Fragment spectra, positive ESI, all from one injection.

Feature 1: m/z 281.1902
81.0702=9% = C6H9+
105.0701=10% = C8H9+
143.0857=9% = C11H11+
155.0858=10% = C12H11+
157.1015=9% = C12H13+
169.1014=11% = C13H13+
183.1171=11% = C14H15+ (loss of C6H10O)
197.1328=15% = C15H17+ (loss of C5H8O)
207.1174=9% = C16H15+ (loss of C4H10O)
211.1485=9% = C16H19+ (loss of C4H6O)
225.1279=12% = C16H17O+ (loss of C4H8)
253.1953=19% = C19H25+ (loss of CO)
263.1801=12% = C20H23+ (loss of H2O)
281.1895=100% = precursor
Assignment: Composition C20H25O+; not identified further. Estimated probability 1.00. RT = 10.8 min

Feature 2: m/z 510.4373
81.0701=10% = C6H9+
85.1014=29% = C6H13+
89.0599=100%
93.0701=10% = C7H9+
95.0857=14% = C7H11+
107.0855=9% = C8H11+
109.1015=13% = C8H13+
133.0861=65%
177.1124=19%
191.1433=9% = C13H19O+
197.1333=11% = C15H17+
283.1754=19% = C12H27O7+
415.3203=5%
493.4135=20%
Assignment: Likely formula C27H56O7 ([M+NH4]+, ion C27H60NO7+). Estimated probability 0.96. RT = 11.5 min.
Ranked candidates for C27H56O7 [M+NH4]+: 0.52 CCCCCCCCCCCCCCCOCCOCCOCCOCCOCCOCCO | 0.48 not listed

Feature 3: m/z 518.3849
81.0701=9% = C6H9+
95.0856=13% = C7H11+
105.0702=5% = C8H9+
107.0858=4% = C8H11+
109.1014=8% = C8H13+
123.1171=5% = C9H15+
137.1327=29% = C10H17+
299.2010=7% = C20H27O2+
441.3378=5% = C29H45O3+ (loss of C2H7NO2)
501.3581=100% = C31H49O5+ (loss of NH3)
Assignment: Likely formula C31H48O5 ([M+NH4]+, ion C31H52NO5+). Estimated probability 0.99. RT = 11.7 min

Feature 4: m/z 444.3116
109.1014=17% = C8H13+
112.0758=18% = C6H10NO+
115.0756=26% = C6H11O2+
131.0858=75% = C10H11+
143.0858=29% = C11H11+
145.1014=16% = C11H13+
157.1014=25% = C12H13+
171.1172=26% = C13H15+
199.1484=17% = C15H19+
253.1956=18% = C19H25+
336.2691=26% = C24H34N+
352.2646=25% = C24H34NO+ (loss of C3H8O3)
380.2593=62% = C25H34NO2+ (loss of C2H8O2)
412.2853=100% = C26H38NO3+ (loss of CH4O)
Assignment: Composition C27H42NO4+; not identified further. Estimated probability 1.00. RT = 11.2 min

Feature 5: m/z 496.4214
85.1013=11% = C6H13+
89.0599=100%
133.0861=65%
177.1124=20%
283.1751=42% = C12H27O7+
479.3935=7% = C26H55O7+ (loss of NH3)
Assignment: Likely formula C26H54O7 ([M+NH4]+, ion C26H58NO7+). Estimated probability 0.91. RT = 11.3 min.
Ranked candidates for C26H54O7 [M+NH4]+: 0.30 3,6,9,12,15,18-Hexaoxadotriacontan-1-ol, CCCCCCCCCCCCCCOCCOCCOCCOCCOCCOCCO | 0.07 CCCCCCCCCCCCC(C)OCCOCCOCCOCCOCCOCCO (in silico) | 0.63 not listed

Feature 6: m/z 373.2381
109.1014=31% = C8H13+
119.0858=31% = C9H11+
145.1015=36% = C11H13+
155.0860=33% = C12H11+
157.1015=38% = C12H13+
169.1014=41% = C13H13+
171.1172=35% = C13H15+
183.1171=41% = C14H15+
197.1328=69% = C15H17+
225.1279=43% = C16H17O+
253.1954=53% = C19H25+
281.1902=100% = C20H25O+ (loss of C3H8O3)
313.2162=49% = C21H29O2+ (loss of C2H4O2)
341.2117=34% = C22H29O3+ (loss of CH4O)
Assignment: Composition C23H33O4+; not identified further. Estimated probability 1.00. RT = 11.0 min

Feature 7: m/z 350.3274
85.1014=14% = C6H13+
89.0599=85%
107.0704=6% = C4H11O3+
133.0862=16%
151.0968=100% = C6H15O4+
Assignment: Likely formula C19H40O4 ([M+NH4]+, ion C19H44NO4+). Estimated probability 0.94. RT = 11.1 min.
Ranked candidates for C19H40O4 [M+NH4]+: 0.50 2-[2-(2-tridecoxyethoxy)ethoxy]ethanol, CCCCCCCCCCCCCOCCOCCOCCO | 0.09 2-[2-(2-tridecan-2-yloxyethoxy)ethoxy]ethanol, CCCCCCCCCCCC(C)OCCOCCOCCO | 0.41 not listed

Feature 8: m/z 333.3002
85.1014=16% = C6H13+
89.0598=100%
107.0704=6% = C4H11O3+
133.0861=20%
151.0967=36% = C6H15O4+
Assignment: Composition C19H41O4+; not identified further. Estimated probability 1.00. RT = 11.1 min

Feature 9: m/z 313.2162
81.0702=36% = C6H9+
95.0857=38% = C7H11+
109.1014=76% = C8H13+
143.0858=30% = C11H11+
145.1014=33% = C11H13+
155.0859=36% = C12H11+
157.1016=31% = C12H13+
169.1016=45% = C13H13+
171.1171=37% = C13H15+
183.1172=42% = C14H15+
197.1329=72% = C15H17+
253.1954=87% = C19H25+ (loss of C2H4O2)
281.1903=76% = C20H25O+ (loss of CH4O)
313.2167=100% = precursor
Assignment: Composition C21H29O2+; not identified further. Estimated probability 1.00. RT = 10.9 min

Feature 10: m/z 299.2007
81.0702=22% = C6H9+
95.0857=26% = C7H11+
109.1014=28% = C8H13+
129.0700=42% = C10H9+
143.0858=21% = C11H11+
145.1015=19% = C11H13+
157.1016=22% = C12H13+
173.0601=28% = C11H9O2+
183.1172=18% = C14H15+
197.1328=27% = C15H17+
225.1280=21% = C16H17O+ (loss of C4H10O)
253.1954=24% = C19H25+ (loss of CH2O2)
281.1901=41% = C20H25O+ (loss of H2O)
299.2018=100% = precursor
Assignment: Composition C20H27O2+; not identified further. Estimated probability 1.00. RT = 10.8 min

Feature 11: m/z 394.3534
85.1014=15% = C6H13+
89.0599=100%
107.0704=6% = C4H11O3+
133.0862=44%
151.0967=6% = C6H15O4+
177.1125=11%
195.1231=44% = C8H19O5+
377.3270=41% = C21H45O5+ (loss of NH3)
Assignment: Likely formula C21H44O5 ([M+NH4]+, ion C21H48NO5+). Estimated probability 0.95. RT = 11.1 min.
Ranked candidates for C21H44O5 [M+NH4]+: 0.13 2-[2-[2-(2-tridecoxyethoxy)ethoxy]ethoxy]ethanol, CCCCCCCCCCCCCOCCOCCOCCOCCO | 0.06 2-[2-[2-(2-tridecan-7-yloxyethoxy)ethoxy]ethoxy]ethanol, CCCCCCC(CCCCCC)OCCOCCOCCOCCO | 0.04 CCCCCCCCCCCC(C)OCCOCCOCCOCCO (in silico) | 0.77 not listed

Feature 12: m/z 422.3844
83.0858=5% = C6H11+
85.1014=16% = C6H13+
89.0599=100%
107.0706=7% = C4H11O3+
126.0916=17%
133.0861=44%
140.1071=5%
151.0966=6% = C6H15O4+
158.1178=24% = C8H16NO2+
177.1127=9%
195.1230=38% = C8H19O5+
405.3581=34% = C23H49O5+ (loss of NH3)
422.3788=14%
Assignment: Composition C23H52NO5+; not identified further. Estimated probability 1.00. RT = 11.6 min

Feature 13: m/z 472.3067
109.1013=7% = C8H13+
115.0756=14% = C6H11O2+
249.1639=11% = C19H21+
277.1587=9%
338.2124=5% = C22H28NO2+
348.2331=11%
376.2282=13% = C25H30NO2+ (loss of C3H12O3)
380.2593=34% = C25H34NO2+ (loss of C3H8O3)
408.2542=100% = C26H34NO3+ (loss of C2H8O2)
440.2809=8% = C27H38NO4+ (loss of CH4O)
Assignment: Composition C28H42NO5+; not identified further. Estimated probability 0.96. RT = 11.0 min

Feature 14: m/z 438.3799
85.1014=24% = C6H13+
89.0599=100%
117.0548=13% = C5H9O3+
133.0862=67%
151.0968=6% = C6H15O4+
177.1127=12%
195.1237=4% = C8H19O5+
239.1494=49% = C10H23O6+
421.3534=29% = C23H49O6+ (loss of NH3)
Assignment: Likely formula C23H48O6 ([M+NH4]+, ion C23H52NO6+). Estimated probability 0.97. RT = 11.0 min.
Ranked candidates for C23H48O6 [M+NH4]+: 0.30 2-[2-[2-[2-(2-tridecoxyethoxy)ethoxy]ethoxy]ethoxy]ethanol, CCCCCCCCCCCCCOCCOCCOCCOCCOCCO | 0.70 not listed

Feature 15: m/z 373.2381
81.0702=48% = C6H9+
109.1014=44% = C8H13+
145.1014=42% = C11H13+
157.1015=44% = C12H13+
169.1015=47% = C13H13+
171.1171=41% = C13H15+
183.1172=49% = C14H15+
197.1328=75% = C15H17+
211.1484=39% = C16H19+
225.1279=45% = C16H17O+
253.1954=67% = C19H25+
281.1901=100% = C20H25O+ (loss of C3H8O3)
313.2160=90% = C21H29O2+ (loss of C2H4O2)
373.2359=61% = precursor
Assignment: Composition C23H33O4+; not identified further. Estimated probability 1.00. RT = 10.8 min

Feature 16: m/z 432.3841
81.0702=11% = C6H9+
91.0544=8% = C7H7+
93.0700=100% = C7H9+
98.0965=12% = C6H12N+
107.0856=7% = C8H11+
110.0966=17% = C7H12N+
119.0852=7% = C9H11+
133.1013=78% = C10H13+
136.1123=6% = C9H14N+
150.1279=13% = C10H16N+
151.1119=68% = C10H15O+
168.1385=41% = C10H18NO+
282.2791=18% = C18H36NO+
432.3834=17% = precursor
Assignment: Likely formula C28H49NO2 ([M+H]+, ion C28H50NO2+). Estimated probability 0.77. RT = 11.7 min

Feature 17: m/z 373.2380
81.0701=65% = C6H9+
105.0701=64% = C8H9+
131.0857=49% = C10H11+
143.0858=55% = C11H11+
145.1014=58% = C11H13+
155.0858=56% = C12H11+
157.1014=92% = C12H13+
159.1171=57% = C12H15+
169.1014=73% = C13H13+
171.1170=60% = C13H15+
183.1171=67% = C14H15+
197.1327=100% = C15H17+
253.1953=85% = C19H25+
281.1900=46% = C20H25O+ (loss of C3H8O3)
Assignment: Composition C23H33O4+; not identified further. Estimated probability 1.00. RT = 10.7 min

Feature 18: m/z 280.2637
81.0702=81% = C6H9+
83.0858=51% = C6H11+
95.0857=90% = C7H11+
97.1013=43% = C7H13+
109.1014=67% = C8H13+
121.1014=28% = C9H13+
123.1170=36% = C9H15+
133.1015=29% = C10H13+
135.1170=25% = C10H15+
149.1329=23% = C11H17+
163.1485=22% = C12H19+
245.2267=71% = C18H29+ (loss of H2O + NH3)
263.2372=100% = C18H31O+ (loss of NH3)
280.2637=73% = precursor
Assignment: Composition C18H34NO+; not identified further. Estimated probability 0.99. RT = 10.9 min

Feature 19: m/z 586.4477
147.0802=15% = C10H11O+
199.1695=24% = C12H23O2+
209.1326=14% = C16H17+
227.1436=30% = C16H19O+
237.1284=13% = C17H17O+
255.1383=21% = C17H19O2+
262.1798=31% = C16H24NO2+
272.1655=29% = C17H22NO2+
273.1490=18% = C17H21O3+
287.1644=20% = C18H23O3+
290.1753=100% = C17H24NO3+
304.1907=52% = C18H26NO3+
322.2011=69% = C18H28NO4+
586.4439=20% = precursor
Assignment: Ion formula probably C36H60NO5+. Estimated probability 0.64. RT = 12.0 min

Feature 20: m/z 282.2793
81.0701=19% = C6H9+
83.0857=34% = C6H11+
95.0856=23% = C7H11+
97.1013=35% = C7H13+
100.0758=13% = C5H10NO+
109.1013=15% = C8H13+
111.1169=18% = C8H15+
114.0915=14% = C6H12NO+
121.1013=16% = C9H13+
135.1169=22% = C10H15+
149.1327=16% = C11H17+
247.2422=37% = C18H31+ (loss of H2O + NH3)
265.2527=33% = C18H33O+ (loss of NH3)
282.2791=100% = precursor
Assignment: Composition C18H36NO+; not identified further. Estimated probability 1.00. RT = 11.3 min

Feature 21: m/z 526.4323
81.0704=4% = C6H9+
85.1014=10% = C6H13+
87.0444=4% = C4H7O2+
89.0599=100%
95.0856=5% = C7H11+
109.1014=6% = C8H13+
119.0856=4% = C9H11+
133.0862=65%
145.1017=4% = C11H13+
177.1124=17%
227.2009=19% = C14H27O2+
327.2016=25% = C14H31O8+
447.3479=4%
509.4090=6%
Assignment: Likely formula C27H56O8 ([M+NH4]+, ion C27H60NO8+). Likely class: Organooxygen compounds. Estimated probability 0.94. RT = 11.0 min.
Ranked candidates for C27H56O8 [M+NH4]+: 0.19 CCCCCCCCCCCCCOCCOCCOCCOCCOCCOCCOCCO | 0.10 CCCCCCCCCCCC(C)OCCOCCOCCOCCOCCOCCOCCO (in silico) | 0.71 not listed

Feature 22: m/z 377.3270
85.1014=16% = C6H13+
89.0599=100%
107.0704=6% = C4H11O3+
133.0861=40%
151.0967=6% = C6H15O4+
177.1125=8%
195.1230=25% = C8H19O5+
377.3278=7% = precursor
Assignment: Composition C21H45O5+; not identified further. Likely class: Organooxygen compounds. Estimated probability 1.00. RT = 11.1 min

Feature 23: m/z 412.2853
95.0858=5% = C7H11+
140.1069=8% = C8H14NO+
145.1014=9% = C11H13+
159.1171=5% = C12H15+
169.1017=7% = C13H13+
171.1172=6% = C13H15+
183.1173=9% = C14H15+
197.1326=22% = C15H17+
199.1483=7% = C15H19+
253.1952=19% = C19H25+
263.1790=6% = C20H23+
281.1901=7% = C20H25O+
380.2589=45% = C25H34NO2+ (loss of CH4O)
412.2852=100% = precursor
Assignment: Composition C26H38NO3+; not identified further. Estimated probability 0.98. RT = 11.2 min

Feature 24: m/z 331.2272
81.0702=74% = C6H9+
95.0857=55% = C7H11+
107.0857=50% = C8H11+
109.1014=87% = C8H13+
131.0858=48% = C10H11+
145.1015=55% = C11H13+
147.0806=47% = C10H11O+
157.1016=51% = C12H13+
159.1172=46% = C12H15+
197.1328=69% = C15H17+
225.1280=66%
253.1954=50% = C19H25+ (loss of C2H6O3)
281.1902=57% = C20H25O+ (loss of CH6O2)
299.2007=100% = C20H27O2+ (loss of CH4O)
Assignment: Composition C21H31O3+; not identified further. Estimated probability 1.00. RT = 10.8 min

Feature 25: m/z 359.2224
105.0700=18% = C8H9+
109.1013=27% = C8H13+
129.0548=18% = C6H9O3+
145.1014=23% = C11H13+
157.1014=20% = C12H13+
159.1171=17% = C12H15+
171.1171=16% = C13H15+
183.1171=16% = C14H15+
197.1327=24% = C15H17+
243.1382=17% = C16H19O2+
253.1953=21% = C19H25+
281.1900=100% = C20H25O+ (loss of C2H6O3)
299.2006=37% = C20H27O2+ (loss of C2H4O2)
359.2212=17% = precursor
Assignment: Composition C22H31O4+; not identified further. Estimated probability 1.00. RT = 10.7 min

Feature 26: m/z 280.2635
81.0702=82% = C6H9+
83.0860=57% = C6H11+
93.0701=29% = C7H9+
95.0857=100% = C7H11+
97.1012=44% = C7H13+
107.0856=28% = C8H11+
109.1014=81% = C8H13+
119.0857=26% = C9H11+
133.1012=39% = C10H13+
135.1171=30% = C10H15+
149.1149=26%
245.2261=64% = C18H29+ (loss of H2O + NH3)
263.2382=79% = C18H31O+ (loss of NH3)
280.2623=91% = precursor
Assignment: Composition C18H34NO+; not identified further. Estimated probability 0.99. RT = 11.1 min

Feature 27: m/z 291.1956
107.0857=27% = C8H11+
119.0857=26% = C9H11+
133.1013=27% = C10H13+
145.1015=37% = C11H13+
149.0964=36% = C10H13O+
157.1015=38% = C12H13+
171.1172=28%
199.1485=29%
213.1643=72% = C16H21+ (loss of C2H6O3)
231.1748=29% = C16H23O+ (loss of C2H4O2)
241.1592=31% = C17H21O+ (loss of CH6O2)
259.1696=68% = C17H23O2+ (loss of CH4O)
273.1851=50% = C18H25O2+ (loss of H2O)
291.1962=100% = precursor
Assignment: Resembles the [M+H-2H2O]+ spectrum of a known compound (COC(=O)C1=CC(O)C23OOC1CC2(C)CCC3C(C)C, m/z 261.1485); the precursor differs by +C2H6. (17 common, 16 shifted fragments) That gives C18H27O3+. The scaffold is a hypothesis. RT = 10.8 min

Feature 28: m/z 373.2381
155.0858=24% = C12H11+
157.1014=23% = C12H13+
159.1171=27% = C12H15+
169.1014=25% = C13H13+
171.1170=19% = C13H15+
183.1171=35% = C14H15+
197.1327=73% = C15H17+
211.1483=30% = C16H19+
225.1278=41% = C16H17O+
239.1434=21% = C17H19O+
253.1953=87% = C19H25+
281.1900=100% = C20H25O+ (loss of C3H8O3)
313.2160=43% = C21H29O2+ (loss of C2H4O2)
373.2378=60% = precursor
Assignment: Composition C23H33O4+; not identified further. Estimated probability 1.00. RT = 10.6 min

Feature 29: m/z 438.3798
85.1014=12% = C6H13+
89.0599=100%
133.0862=77%
151.0968=6% = C6H15O4+
177.1125=13%
195.1230=5% = C8H19O5+
239.1493=68% = C10H23O6+
421.3530=9% = C23H49O6+ (loss of NH3)
Assignment: Likely formula C23H48O6 ([M+NH4]+, ion C23H52NO6+). Likely class: Organooxygen compounds. Estimated probability 0.98. RT = 11.1 min.
Ranked candidates for C23H48O6 [M+NH4]+: 0.30 2-[2-[2-[2-(2-tridecoxyethoxy)ethoxy]ethoxy]ethoxy]ethanol, CCCCCCCCCCCCCOCCOCCOCCOCCOCCO | 0.70 not listed

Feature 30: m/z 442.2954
81.0703=8% = C6H9+
107.0856=6% = C8H11+
109.1012=15% = C8H13+
112.0761=8% = C6H10NO+
115.0755=6% = C6H11O2+
119.0858=6% = C9H11+
121.1018=10% = C9H13+
251.1794=19% = C19H23+
279.1763=7%
378.2421=27% = C25H32NO2+ (loss of C2H8O2)
410.2697=100% = C26H36NO3+ (loss of CH4O)
442.2973=37% = precursor
Assignment: Composition C27H40NO4+; not identified further. Estimated probability 1.00. RT = 11.2 min

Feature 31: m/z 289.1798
133.1013=13% = C10H13+
145.1016=24% = C11H13+
157.1015=15% = C12H13+
159.1172=32% = C12H15+
169.1016=15% = C13H13+
187.1488=30% = C14H19+
197.1323=41% = C15H17+ (loss of C3H8O3)
211.1481=40% = C16H19+ (loss of C2H6O3)
215.1438=27% = C15H19O+ (loss of C3H6O2)
229.1588=27% = C16H21O+ (loss of C2H4O2)
239.1433=21% = C17H19O+ (loss of CH6O2)
257.1538=44% = C17H21O2+ (loss of CH4O)
271.1695=19% = C18H23O2+ (loss of H2O)
289.1801=100% = precursor
Assignment: Composition C18H25O3+; not identified further. Estimated probability 1.00. RT = 11.5 min

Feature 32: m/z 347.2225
81.0702=41% = C6H9+
105.0701=42% = C8H9+
107.0857=44% = C8H11+
109.1014=100% = C8H13+
129.0184=90% = C5H5O4+
133.1013=40% = C10H13+
145.1014=48% = C11H13+
157.1015=40% = C12H13+
159.1172=43% = C12H15+
269.1902=61% = C19H25O+ (loss of C2H6O3)
287.2007=70% = C19H27O2+ (loss of C2H4O2)
297.1850=62% = C20H25O2+ (loss of CH6O2)
315.1957=99% = C20H27O3+ (loss of CH4O)
347.2209=83% = precursor
Assignment: Likely formula C21H30O4 ([M+H]+, ion C21H31O4+). Estimated probability 0.72. RT = 10.6 min

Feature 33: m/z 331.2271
81.0701=12% = C6H9+
83.0493=100% = C5H7O+
105.0700=15% = C8H9+
109.1013=14% = C8H13+
119.0856=12% = C9H11+
131.0856=12% = C10H11+
145.1013=13% = C11H13+
159.1170=13% = C12H15+
197.1326=16% = C15H17+
201.1275=19% = C14H17O+
253.1952=16% = C19H25+ (loss of C2H6O3)
271.2057=15% = C19H27O+ (loss of C2H4O2)
299.2004=27% = C20H27O2+ (loss of CH4O)
331.2286=39% = precursor
Assignment: Composition C21H31O3+; not identified further. Estimated probability 1.00. RT = 10.7 min

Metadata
Source given for the study: environmental samples
Instrument: Q Exactive
Extract: solid-phase extraction (PPL)
Material: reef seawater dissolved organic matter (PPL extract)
Setting: coral reef, Moorea
Project: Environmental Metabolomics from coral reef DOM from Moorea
